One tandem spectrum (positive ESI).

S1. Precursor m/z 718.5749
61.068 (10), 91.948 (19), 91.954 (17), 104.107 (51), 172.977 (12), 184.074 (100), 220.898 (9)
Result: Lipid: PC O-32:1 (C40H80NO7P, [M+H]+). Retention 13.7 min. Energy setting: 27.5.
Peak formulas, by exact mass: 184.074: C5H15NO4P+; 104.107: C5H14NO+

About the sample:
Organism: Mus musculus
Instrument: Thermo Q Exactive Orbitrap
Treatment: dimethyl fumarate
Medium: linoleic acid-enriched diet
Material: blood plasma
Run details: sample source: Plasma; diet: LA; chromatography: Reversed phase; Thermo Acclaim C30 (150 x 2.1mm,3um)
Project: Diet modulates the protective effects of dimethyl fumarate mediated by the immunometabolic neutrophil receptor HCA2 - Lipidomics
